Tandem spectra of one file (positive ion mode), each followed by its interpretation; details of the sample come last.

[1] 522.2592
67.0543/82 <C5H7+>;
91.0541/83 <C7H7+>;
93.0701/97 <C7H9+>;
120.9662/567;
164.0085/582 <C2H8NNaO4P+>;
184.0735/222;
359.2578/91 <C23H35O3+>;
381.2404/320;
479.2171/999 <C23H37NaO7P+ (loss of C2H5N)>;
522.2593/617 <C25H42NNaO7P+ (precursor)>
What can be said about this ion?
Ion formula C25H42NNaO7P+; adduct and structure open. Class: Glycerophospholipids. It comes off at 930 s.

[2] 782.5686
67.0543/37;
86.0965/164 <C5H12N+>;
146.9821/164 <C2H5NaO4P+>;
184.0736/999;
236.8820/37;
529.1563/43;
599.5035/64 <C39H67O4+>;
723.4964/54;
731.3594/40;
782.5684/58 <C42H82NNaO8P+ (precursor)>
Which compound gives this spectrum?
Ion formula C42H82NNaO8P+; adduct and structure open. Class: Glycerophospholipids. It comes off at 931 s.

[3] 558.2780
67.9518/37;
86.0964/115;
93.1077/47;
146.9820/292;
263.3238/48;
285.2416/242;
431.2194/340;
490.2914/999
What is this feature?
Not annotated. It comes off at 932 s.

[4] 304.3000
58.0655/121 <C3H8N+>;
91.0543/300 <C7H7+>;
212.2373/181 <C14H30N+ (loss of C7H8)>;
212.2607/7;
304.3000/999 <C21H38N+ (precursor)>
Identity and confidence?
Benzododecinium, CCCCCCCCCCCC[N+](C)(C)Cc1ccccc1 or a close isomer (C21H38N, [M]+). Class: Benzene and substituted derivatives. It comes off at 933 s.
Ranked candidates for C21H38N [M]+: Benzododecinium, CCCCCCCCCCCC[N+](C)(C)Cc1ccccc1 (0.97); not listed (0.03)

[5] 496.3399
60.0809/34;
86.0964/116 <C5H12N+>;
104.1071/83 <C5H14NO+>;
125.0000/42 <C2H6O4P+>;
150.1058/30;
157.8948/34;
184.0736/999 <C5H15NO4P+>;
293.2927/32;
496.3407/123 <C24H51NO7P+ (precursor)>
What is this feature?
lysophosphatidylcholine; LPC 16:0; C24H50NO7P; [M+H]+. It comes off at 936 s.

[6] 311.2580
55.0547/86 <C4H7+>;
57.0339/77 <C3H5O+>;
67.0545/73 <C5H7+>;
69.0701/149 <C5H9+>;
81.0700/111 <C6H9+>;
83.0856/116 <C6H11+>;
95.0856/90 <C7H11+>;
97.1013/74 <C7H13+>;
121.1014/73 <C9H13+>;
311.2582/999 <C19H35O3+ (precursor)>
What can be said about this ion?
Ion formula C19H35O3+; adduct and structure open. It comes off at 941 s.

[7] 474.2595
69.0702/67 <C5H9+>;
81.0700/80 <C6H9+>;
83.0857/67 <C6H11+>;
97.1011/79 <C7H13+>;
120.9662/515;
121.1014/67 <C9H13+>;
164.0085/592 <C2H8NNaO4P+>;
311.2581/443 <C19H35O3+>;
431.2175/999 <C19H37NaO7P+ (loss of C2H5N)>;
474.2594/685 <C21H42NNaO7P+ (precursor)>
What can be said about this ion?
Ion C21H42NNaO7P+, likely [M+Na]+ of C21H42NO7P; structure open. Class: Glycerophospholipids. It comes off at 942 s.

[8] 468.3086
60.0811/68 <C3H10N+>;
86.0965/192 <C5H12N+>;
104.1070/848 <C5H14NO+>;
124.9999/69 <C2H6O4P+>;
184.0735/999 <C5H15NO4P+>;
285.2423/32;
450.2981/169 <C22H45NO6P+ (loss of H2O)>;
468.3088/606 <C22H47NO7P+ (precursor)>
Which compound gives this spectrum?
[M+H]+ of LPC 14:0, C22H46NO7P (rule-based lipid annotation). It comes off at 946 s.

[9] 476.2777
67.0544/81 <C5H7+>;
68.0343/61;
69.0698/79 <C5H9+>;
79.0544/71 <C6H7+>;
81.0698/144 <C6H9+>;
93.0698/104 <C7H9+>;
95.0856/76 <C7H11+>;
220.0578/63 <C4H15NO7P+>;
243.2101/71 <C18H27+>;
335.2583/999 <C21H35O3+>
What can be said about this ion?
Lipid: LPE 18:3 (C23H42NO7P, [M+H]+). It comes off at 947 s.

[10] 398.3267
60.0812/120 <C3H10N+>;
70.9622/31;
85.0285/664 <C4H5O2+>;
173.2155/34;
184.0739/149 <C9H12O4+•>;
260.7711/32;
264.2692/94 <C18H34N+>;
339.2525/70 <C20H35O4+ (loss of C3H9N)>;
345.8923/36;
398.3270/999 <C23H44NO4+ (precursor)>
Which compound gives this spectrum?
Level 3: CAR 16:1 | C23H43NO4 | [M+H]+. It comes off at 949 s.

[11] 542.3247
60.0810/62 <C3H10N+>;
86.0963/145 <C5H12N+>;
104.1071/477 <C5H14NO+>;
124.9998/58 <C2H6O4P+>;
184.0735/999 <C5H15NO4P+>;
524.3143/69 <C28H47NO6P+ (loss of H2O)>;
542.3239/218 <C28H49NO7P+ (precursor)>
Which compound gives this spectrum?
lysophosphatidylcholine; LPC 20:5; C28H48NO7P; [M+H]+. It comes off at 950 s.

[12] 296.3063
83.0604/18 <C4H7N2+>;
83.0856/31 <C6H11+>;
226.2534/83 <C15H32N+ (loss of C3H6N2)>;
252.2689/392 <C17H34N+ (loss of CH4N2)>;
258.8374/18;
266.9981/20;
279.2805/68 <C18H35N2+ (loss of NH3)>;
281.0525/35;
283.0307/102;
296.3063/999 <C18H38N3+ (precursor)>
What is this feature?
Ion C18H38N3+, likely [M+H]+ of C18H37N3; structure open. It comes off at 950 s.

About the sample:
Instrument: Q Exactive HF
Preparation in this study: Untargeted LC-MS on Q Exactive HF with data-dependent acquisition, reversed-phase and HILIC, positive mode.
Run type: pooled QC
Method: reversed-phase LC, positive mode, DDA
Title: Metabolomics Workbench ST001429 - GNPS MYC regulates ribosome biogenesis and mitochondrial gene expression programs through its interaction with Host Cell Factor-1
